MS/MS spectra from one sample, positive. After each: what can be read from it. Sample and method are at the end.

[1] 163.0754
72.9374:151 90.9477:61 100.0242:39 105.0335:999[C7H5O+ loss of C3H6O] 113.9636:465 131.9741:229 139.9817:36 140.0298:38 140.9717:69 163.0754:183[C10H11O2+ precursor]
Result: Ion formula C10H11O2+; adduct and structure open. RT 6.6 min.
Structure candidates, most likely first: 0.30 Benzoylacetone, CC(=O)CC(=O)c1ccccc1 as [M+H]+; 0.06 Allyl benzoate, C=CCOC(=O)c1ccccc1 as [M+H]+; 0.05 2-hydroxypropyl benzoate, CC(O)COC(=O)c1ccccc1 as [M+H-H2O]+; 0.03 3-hydroxypropyl benzoate, O=C(OCCCO)c1ccccc1 as [M+H-H2O]+; 0.56 not listed

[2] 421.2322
51.9130:26 51.9893:34 96.0000:31 146.9816:444[C2H5NaO4P+] 221.0551:129[C6H15NaO5P+] 321.1440:309[C12H27NaO6P+ loss of C6H12O] 323.2621:34 421.2326:999[C18H39NaO7P+ precursor]
Result: Ion C18H39NaO7P+, likely [M+Na]+ of C18H39O7P; structure open. Class: Organic phosphoric acids and derivatives. RT 6.6 min.
Structure candidates for C18H39O7P [M+Na]+, most likely first: 0.17 Tri(butoxyethyl)phosphate, CCCCOCCOP(=O)(OCCOCCCC)OCCOCCCC; 0.83 not listed

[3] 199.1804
69.0963:42 74.0967:999[C4H12N+ loss of C7H11NO] 83.0857:57[C6H11+ loss of C5H12N2O] 83.9288:43 91.0540:231[C7H7+ loss of C4H16N2O] 100.0753:345[C5H10NO+ loss of C6H13N] 115.9637:196 116.9614:76 117.9595:710 128.9509:68 134.9724:189 135.9700:303 199.1801:281[C11H23N2O+ precursor]
Result: Ion C11H23N2O+, likely [M+H]+ of C11H22N2O; structure open. Class: Organic carbonic acids and derivatives. RT 6.9 min.
Structure candidates for C11H22N2O [M+H]+, most likely first: 0.38 3-cyclohexyl-1,1-diethylurea, CCN(CC)C(=O)NC1CCCCC1; 0.62 not listed

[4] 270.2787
57.0705:248[C4H9+] 71.0858:234[C5H11+ loss of C12H25NO] 84.8730:29 158.1540:275[C9H20NO+ loss of C8H16] 270.2787:999[C17H36NO+ precursor]
Result: Ion C17H36NO+, likely [M+H]+ of C17H35NO; structure open. RT 7.9 min.
Structure candidates for C17H35NO [M+H]+, most likely first: 0.28 N,N-bis(2-ethylhexyl)formamide, CCCCC(CC)CN(C=O)CC(CC)CCCC; 0.06 N,N-dioctylformamide, CCCCCCCCN(C=O)CCCCCCCC; 0.04 N-octylnonanamide, CCCCCCCCNC(=O)CCCCCCCC; 0.62 not listed

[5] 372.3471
90.9769:23 283.2628:999[C18H35O2+ loss of C4H11NO] 284.2668:105 372.3484:212[C22H46NO3+ precursor]
Result: Ion formula C22H46NO3+; adduct and structure open. RT 7.0 min.

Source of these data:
Acquired on: Q Exactive
Preparation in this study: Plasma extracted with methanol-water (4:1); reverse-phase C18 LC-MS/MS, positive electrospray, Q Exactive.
This injection: method: C18 reverse phase, positive mode, Q Exactive; material: six sulfonamide standard mix; run type: standard
Study: ONR Primary - Rat - plasma
